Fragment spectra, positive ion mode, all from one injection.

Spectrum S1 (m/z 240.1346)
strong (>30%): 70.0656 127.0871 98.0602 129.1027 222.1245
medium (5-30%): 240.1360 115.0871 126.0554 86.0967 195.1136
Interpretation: Assigned ions: 127.0871 C6H11N2O+, 70.0656 C4H8N+. Ion C11H18N3O3+, likely [M+H]+ of C11H17N3O3; structure open. Class: Carboxylic acids and derivatives. tR 0.6 min.

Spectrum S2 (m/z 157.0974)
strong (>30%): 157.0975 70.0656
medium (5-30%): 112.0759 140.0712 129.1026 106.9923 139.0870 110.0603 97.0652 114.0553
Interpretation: Main product ions: 140.0712 C7H10NO2+, 139.0870 C7H11N2O+, 129.1026 C6H13N2O+, 112.0759 C6H10NO+, 110.0603 C6H8NO+, 70.0656 C4H8N+. Ion formula C7H13N2O2+; adduct and structure open. tR 0.6 min.

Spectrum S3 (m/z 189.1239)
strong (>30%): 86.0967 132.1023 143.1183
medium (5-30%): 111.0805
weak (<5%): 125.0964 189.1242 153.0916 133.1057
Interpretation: Assigned ions: 143.1183 C7H15N2O+, 132.1023 C6H14NO2+, 111.0805 C7H11O+, 86.0967 C5H12N+. Ion C8H17N2O3+, likely [M+H]+ of C8H16N2O3; structure open. Class: Carboxylic acids and derivatives. tR 0.6 min.
Ranked candidates for C8H16N2O3 [M+H]+: Gly-Ile, CCC(C)C(NC(=O)CN)C(=O)O 0.15 | Gly-Leu, CC(C)CC(NC(=O)CN)C(=O)O 0.12 | something else 0.73

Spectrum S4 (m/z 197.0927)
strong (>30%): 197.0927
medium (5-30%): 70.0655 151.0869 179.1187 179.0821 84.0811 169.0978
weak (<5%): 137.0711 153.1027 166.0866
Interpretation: Assigned ions: 179.0821 C9H11N2O2+, 151.0869 C8H11N2O+, 84.0811 C5H10N+, 70.0655 C4H8N+. Ion formula C9H13N2O3+; adduct and structure open. tR 0.6 min.

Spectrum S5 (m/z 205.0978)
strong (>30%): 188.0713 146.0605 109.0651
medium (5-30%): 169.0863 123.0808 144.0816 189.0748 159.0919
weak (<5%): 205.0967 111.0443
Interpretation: Losses: H3N (ammonia) to 188.0713. Formula C11H12N2O2, ion [M+H]+. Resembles Tryptophan (NC(Cc1c[nH]c2ccccc12)C(=O)O) but not peak for peak; possibly an isomer. Could also be O=C(O)CNCc1c[nH]c2ccccc12. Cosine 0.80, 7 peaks. tR 0.9 min.

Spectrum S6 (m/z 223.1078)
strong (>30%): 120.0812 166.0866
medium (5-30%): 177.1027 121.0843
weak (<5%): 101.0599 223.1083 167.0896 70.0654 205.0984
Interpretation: The precursor loses H2O (water) to 205.0984, CH2O2 (formic acid (or H2O + CO)) to 177.1027. Marker ions: 120.0812 phenylalanine immonium. C11H14N2O3, seen as [M+H]+. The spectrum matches Glycyl-L-phenylalanine, NCC(=O)NC(Cc1ccccc1)C(=O)O (MSI level 2). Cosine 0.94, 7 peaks. tR 0.9 min.

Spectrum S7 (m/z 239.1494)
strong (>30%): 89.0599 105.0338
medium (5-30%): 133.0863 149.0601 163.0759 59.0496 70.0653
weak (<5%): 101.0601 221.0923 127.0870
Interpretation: Assigned ions: 133.0863 C6H13O3+, 105.0338 C7H5O+, 101.0601 C5H9O2+, 89.0599 C4H9O2+, 59.0496 C3H7O+. Ion C10H23O6+, likely [M+H]+ of C10H22O6; structure open. tR 1.0 min.
Ranked candidates for C10H22O6 [M+H]+: pentaethylene glycol, OCCOCCOCCOCCOCCO 0.30 | something else 0.70

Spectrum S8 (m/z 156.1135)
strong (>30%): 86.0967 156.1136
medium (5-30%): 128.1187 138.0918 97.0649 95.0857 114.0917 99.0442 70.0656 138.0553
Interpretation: Fragment formulas: 128.1187 C6H14N3+, 86.0967 C5H12N+. Ion C7H14N3O+, likely [M+H]+ of C7H13N3O; structure open. tR 0.9 min.
Ranked candidates for C7H13N3O [M+H]+: 2-amino-4,4-diethyl-1H-imidazol-5-one, CCC1(CC)N=C(N)NC1=O 0.18 | 2-amino-4-butyl-1,4-dihydroimidazol-5-one, CCCCC1N=C(N)NC1=O 0.14 | 2-amino-4-(2-methylpropyl)-1,4-dihydroimidazol-5-one, CC(C)CC1N=C(N)NC1=O 0.10 | something else 0.58

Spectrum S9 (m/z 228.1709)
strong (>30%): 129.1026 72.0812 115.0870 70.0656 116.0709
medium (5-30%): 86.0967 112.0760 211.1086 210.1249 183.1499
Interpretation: Assigned ions: 129.1026 C6H13N2O+, 72.0812 C4H10N+. Tentative composition C11H22N3O2+. tR 0.7 min.

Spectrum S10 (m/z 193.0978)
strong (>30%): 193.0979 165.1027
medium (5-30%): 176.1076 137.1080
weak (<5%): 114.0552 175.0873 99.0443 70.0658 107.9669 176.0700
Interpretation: Fragment formulas: 165.1027 C9H13N2O+, 137.1080 C8H13N2+, 114.0552 C5H8NO2+. Tentative composition C10H13N2O2+. tR 1.1 min.
Ranked candidates: O=C1C2CCCN2C(=O)C2=CCCN12 as [M+H]+ (in silico) 0.13 | Pelopurin A, O=C1C2CCCN2C(=O)C2(O)CCCN12 as [M+H-H2O]+ 0.04 | something else 0.83

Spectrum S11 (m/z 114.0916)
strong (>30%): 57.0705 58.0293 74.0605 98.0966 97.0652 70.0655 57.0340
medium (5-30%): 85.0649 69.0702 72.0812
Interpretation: Fragments: 97.0652 C6H9O+, 74.0605 C3H8NO+, 58.0293 C2H4NO+, 57.0705 C4H9+. Ion formula C6H12NO+; adduct and structure open. tR 1.2 min.

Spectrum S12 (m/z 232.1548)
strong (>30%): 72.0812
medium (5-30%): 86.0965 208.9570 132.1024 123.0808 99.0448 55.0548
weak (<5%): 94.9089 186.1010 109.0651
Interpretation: Fragments: 132.1024 C6H14NO2+, 86.0965 C5H12N+, 72.0812 C4H10N+. Ion formula C11H22NO4+; adduct and structure open. tR 1.1 min.

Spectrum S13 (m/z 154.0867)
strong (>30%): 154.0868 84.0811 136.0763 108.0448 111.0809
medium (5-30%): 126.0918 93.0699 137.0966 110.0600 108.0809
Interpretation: Assigned ions: 136.0763 C8H10NO+, 108.0448 C6H6NO+, 84.0811 C5H10N+. Ion formula C8H12NO2+; adduct and structure open. tR 0.7 min.

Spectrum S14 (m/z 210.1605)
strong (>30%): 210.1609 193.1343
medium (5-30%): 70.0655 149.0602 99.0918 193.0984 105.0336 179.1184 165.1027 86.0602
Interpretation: Peaks explained: 193.1343 C11H17N2O+, 179.1184 C10H15N2O+, 165.1027 C9H13N2O+, 105.0336 C7H5O+, 99.0918 C5H11N2+, 70.0655 C4H8N+. Ion formula C11H20N3O+; adduct and structure open. tR 0.6 min.

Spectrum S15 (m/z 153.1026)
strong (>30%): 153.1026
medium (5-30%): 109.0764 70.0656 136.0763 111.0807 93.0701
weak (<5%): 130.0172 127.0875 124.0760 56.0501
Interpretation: Fragment formulas: 136.0763 C8H10NO+, 109.0764 C6H9N2+, 70.0656 C4H8N+. Ion formula C8H13N2O+; adduct and structure open. tR 0.6 min.

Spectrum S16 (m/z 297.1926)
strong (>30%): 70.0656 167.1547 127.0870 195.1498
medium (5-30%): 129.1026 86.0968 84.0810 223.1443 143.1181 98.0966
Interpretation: Peaks explained: 167.1547 C10H19N2+, 127.0870 C6H11N2O+, 70.0656 C4H8N+. Ion C14H25N4O3+, likely [M+H]+ of C14H24N4O3; structure open. tR 1.0 min.

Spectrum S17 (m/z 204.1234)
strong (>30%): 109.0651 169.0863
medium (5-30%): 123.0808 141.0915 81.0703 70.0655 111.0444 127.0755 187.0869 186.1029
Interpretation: Assigned ions: 169.0863 C9H13O3+, 141.0915 C8H13O2+, 109.0651 C7H9O+. Ion C9H18NO4+, likely [M+NH4]+ of C9H14O4; structure open. tR 0.8 min.
Ranked candidates for C9H14O4 [M+NH4]+: 3-(2,2-dimethyl-5-oxooxolan-3-yl)propanoic acid, CC1(C)OC(=O)CC1CCC(=O)O 0.06 | 3-hydroxy-5,5-dimethyl-3-(2-oxopropyl)oxolan-2-one, CC(=O)CC1(O)CC(C)(C)OC1=O 0.04 | something else 0.90

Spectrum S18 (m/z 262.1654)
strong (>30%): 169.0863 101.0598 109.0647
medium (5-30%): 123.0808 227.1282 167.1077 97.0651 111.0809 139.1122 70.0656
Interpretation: Ion C12H24NO5+, likely [M+NH4]+ of C12H20O5; structure open. tR 1.1 min.

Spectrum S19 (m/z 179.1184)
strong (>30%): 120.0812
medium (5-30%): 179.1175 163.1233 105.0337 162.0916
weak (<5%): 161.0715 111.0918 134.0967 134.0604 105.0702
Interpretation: Fragments: 120.0812 C8H10N+, 105.0337 C7H5O+. Ion formula C10H15N2O+; adduct and structure open. tR 0.7 min.

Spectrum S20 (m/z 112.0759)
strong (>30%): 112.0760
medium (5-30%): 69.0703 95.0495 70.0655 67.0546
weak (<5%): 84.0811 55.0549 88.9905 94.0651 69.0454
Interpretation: Main product ions: 95.0495 C6H7O+, 70.0655 C4H8N+, 69.0703 C5H9+. Ion formula C6H10NO+; adduct and structure open. tR 1.2 min.

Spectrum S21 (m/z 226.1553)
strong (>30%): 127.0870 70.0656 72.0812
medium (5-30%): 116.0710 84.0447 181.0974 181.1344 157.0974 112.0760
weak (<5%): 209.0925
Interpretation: Fragment formulas: 181.0974 C9H13N2O2+, 127.0870 C6H11N2O+, 116.0710 C5H10NO2+, 84.0447 C4H6NO+, 72.0812 C4H10N+, 70.0656 C4H8N+. Ion formula C11H20N3O2+; adduct and structure open. tR 0.7 min.

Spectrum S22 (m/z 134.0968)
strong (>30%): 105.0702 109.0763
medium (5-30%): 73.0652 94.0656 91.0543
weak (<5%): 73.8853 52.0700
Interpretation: Ion formula C9H12N+; adduct and structure open. tR 0.9 min.

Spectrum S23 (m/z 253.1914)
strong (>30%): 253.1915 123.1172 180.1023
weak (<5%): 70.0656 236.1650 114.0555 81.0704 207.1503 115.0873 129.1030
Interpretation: Fragments: 236.1650 C14H22NO2+, 180.1023 C10H14NO2+, 123.1172 C9H15+, 114.0555 C5H8NO2+, 81.0704 C6H9+, 70.0656 C4H8N+. Ion C14H25N2O2+, likely [M+H]+ of C14H24N2O2; structure open. tR 1.3 min.
Ranked candidates for C14H24N2O2 [M+H]+: 1-(2,2,6,6-tetramethylpiperidin-4-yl)piperidine-2,6-dione, CC1(C)CC(N2C(=O)CCCC2=O)CC(C)(C)N1 0.13 | CC1CC(=O)N(C2CC(C)(C)NC(C)(C)C2)C1=O 0.12 | something else 0.75

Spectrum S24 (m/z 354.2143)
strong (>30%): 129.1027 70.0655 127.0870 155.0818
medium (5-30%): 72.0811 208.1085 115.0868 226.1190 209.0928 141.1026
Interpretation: Peaks explained: 155.0818 C7H11N2O2+, 129.1027 C6H13N2O+, 127.0870 C6H11N2O+, 70.0655 C4H8N+. Ion C16H28N5O4+, likely [M+H]+ of C16H27N5O4; structure open. tR 0.6 min.
Ranked candidates for C16H27N5O4 [M+H]+: CC(NC(=O)C1CCCN1C(=O)CN)C(=O)NCC(=O)N1CCCC1 (in silico) 0.09 | CNC(=O)C1CCCN1C(=O)C(C)NC(=O)C1CCCN1C(=O)CN (in silico) 0.03 | something else 0.88

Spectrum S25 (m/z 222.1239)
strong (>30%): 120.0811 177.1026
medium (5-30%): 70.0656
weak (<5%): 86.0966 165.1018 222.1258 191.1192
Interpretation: Main product ions: 177.1026 C10H13N2O+, 120.0811 C8H10N+. Ion formula C11H16N3O2+; adduct and structure open. tR 0.6 min.

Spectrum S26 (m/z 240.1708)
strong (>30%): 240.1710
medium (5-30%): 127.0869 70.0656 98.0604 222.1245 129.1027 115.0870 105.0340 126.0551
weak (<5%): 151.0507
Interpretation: Peaks explained: 129.1027 C6H13N2O+, 127.0869 C6H11N2O+, 115.0870 C5H11N2O+, 105.0340 C7H5O+, 98.0604 C5H8NO+, 70.0656 C4H8N+. Tentative composition C12H22N3O2+. tR 0.6 min.

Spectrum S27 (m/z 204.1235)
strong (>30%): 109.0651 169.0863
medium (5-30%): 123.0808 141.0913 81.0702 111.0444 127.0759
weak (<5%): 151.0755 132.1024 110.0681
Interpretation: Assigned ions: 169.0863 C9H13O3+, 141.0913 C8H13O2+, 109.0651 C7H9O+, 81.0702 C6H9+. Ion formula C9H18NO4+; adduct and structure open. tR 1.2 min.

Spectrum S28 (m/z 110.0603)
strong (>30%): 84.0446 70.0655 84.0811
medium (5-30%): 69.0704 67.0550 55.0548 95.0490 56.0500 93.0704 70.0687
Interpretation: Main product ions: 84.0446 C4H6NO+, 67.0550 C5H7+. Ion formula C6H8NO+; adduct and structure open. tR 0.7 min.

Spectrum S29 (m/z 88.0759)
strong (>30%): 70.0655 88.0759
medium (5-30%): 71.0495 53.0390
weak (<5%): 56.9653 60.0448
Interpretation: Fragment formulas: 71.0495 C4H7O+, 70.0655 C4H8N+, 53.0390 C4H5+. Ion formula C4H10NO+; adduct and structure open. May be an in-source fragment. tR 0.6 min.

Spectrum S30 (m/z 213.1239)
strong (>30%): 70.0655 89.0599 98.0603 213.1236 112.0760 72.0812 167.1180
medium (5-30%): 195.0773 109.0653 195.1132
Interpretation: Assigned ions: 98.0603 C5H8NO+, 89.0599 C4H9O2+, 70.0655 C4H8N+. Ion C10H17N2O3+, likely [M+H]+ of C10H16N2O3; structure open. tR 0.6 min.
Ranked candidates for C10H16N2O3 [M+H]+: staphyloamide B, CC(C)C1NC(=O)C2(O)CCCN2C1=O 0.07 | Pro-Pro, O=C(O)C1CCCN1C(=O)C1CCCN1 0.07 | something else 0.86

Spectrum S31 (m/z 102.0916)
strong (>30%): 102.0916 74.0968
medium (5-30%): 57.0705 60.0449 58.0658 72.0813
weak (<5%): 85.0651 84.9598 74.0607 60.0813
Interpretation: Peaks explained: 74.0968 C4H12N+, 60.0449 C2H6NO+, 58.0658 C3H8N+, 57.0705 C4H9+. Ion formula C5H12NO+; adduct and structure open. tR 0.8 min.

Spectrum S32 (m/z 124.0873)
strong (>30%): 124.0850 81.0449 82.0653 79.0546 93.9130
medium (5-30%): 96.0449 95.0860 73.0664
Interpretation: Peaks explained: 82.0653 C5H8N+, 81.0449 C4H5N2+. Ion C6H10N3+, likely [M+H]+ of C6H9N3; structure open. tR 0.6 min.
Ranked candidates for C6H9N3 [M+H]+: Ampyzine, CN(C)c1cnccn1 0.41 | 3a,4,7,7a-tetrahydro-3H-pyrazolo[4,3-c]pyridine, C1=NCC2CN=NC2C1 0.05 | 3-(1H-imidazol-2-yl)prop-1-en-2-amine, C=C(N)Cc1ncc[nH]1 0.04 | something else 0.50

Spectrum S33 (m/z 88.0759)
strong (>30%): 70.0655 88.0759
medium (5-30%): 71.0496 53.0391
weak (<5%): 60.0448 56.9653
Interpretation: Assigned ions: 71.0496 C4H7O+, 70.0655 C4H8N+, 53.0391 C4H5+. Ion C4H10NO+, likely [M+H]+ of C4H9NO; structure open. tR 1.1 min.
Ranked candidates for C4H9NO [M+H]+: 3-aminobut-3-en-2-ol, C=C(N)C(C)O 0.12 | 1-aminobut-3-en-1-ol, C=CCC(N)O 0.04 | 2-methylazetidin-2-ol, CC1(O)CCN1 0.04 | something else 0.80

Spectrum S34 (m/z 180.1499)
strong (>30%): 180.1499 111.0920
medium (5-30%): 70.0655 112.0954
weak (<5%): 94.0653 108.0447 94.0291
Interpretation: Ion formula C10H18N3+; adduct and structure open. tR 0.9 min.

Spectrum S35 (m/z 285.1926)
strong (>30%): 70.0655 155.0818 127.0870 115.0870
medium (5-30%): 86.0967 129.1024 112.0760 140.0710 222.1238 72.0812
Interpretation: Main product ions: 155.0818 C7H11N2O2+, 127.0870 C6H11N2O+, 70.0655 C4H8N+. Ion C13H25N4O3+, likely [M+H]+ of C13H24N4O3; structure open. tR 0.6 min.

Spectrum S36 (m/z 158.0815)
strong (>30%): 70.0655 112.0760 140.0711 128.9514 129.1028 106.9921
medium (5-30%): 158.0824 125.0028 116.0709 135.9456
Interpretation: Assigned ions: 140.0711 C7H10NO2+, 116.0709 C5H10NO2+, 112.0760 C6H10NO+, 70.0655 C4H8N+. Ion C7H12NO3+, likely [M+H]+ of C7H11NO3; structure open. tR 0.6 min.
Ranked candidates for C7H11NO3 [M+H]+: N-acetylproline, CC(=O)N1CCCC1C(=O)O 0.46 | something else 0.54

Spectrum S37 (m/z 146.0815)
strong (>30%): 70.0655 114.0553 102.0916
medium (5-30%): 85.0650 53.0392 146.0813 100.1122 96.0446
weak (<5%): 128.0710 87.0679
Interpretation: Ion C6H12NO3+, likely [M+H]+ of C6H11NO3; structure open. tR 1.2 min.

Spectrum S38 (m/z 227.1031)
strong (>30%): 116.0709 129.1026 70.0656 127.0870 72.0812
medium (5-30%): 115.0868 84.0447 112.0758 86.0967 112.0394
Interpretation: Ion C10H15N2O4+, likely [M+H]+ of C10H14N2O4; structure open. Class: Carboxylic acids and derivatives. tR 0.7 min.

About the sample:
Species: Homo sapiens
Acquired on: Q Exactive
Material: tooth crown (enamel and dentin)
Treatment: no bleaching (control)
Method: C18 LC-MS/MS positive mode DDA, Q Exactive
Study: phase 3 300 human teeth samples
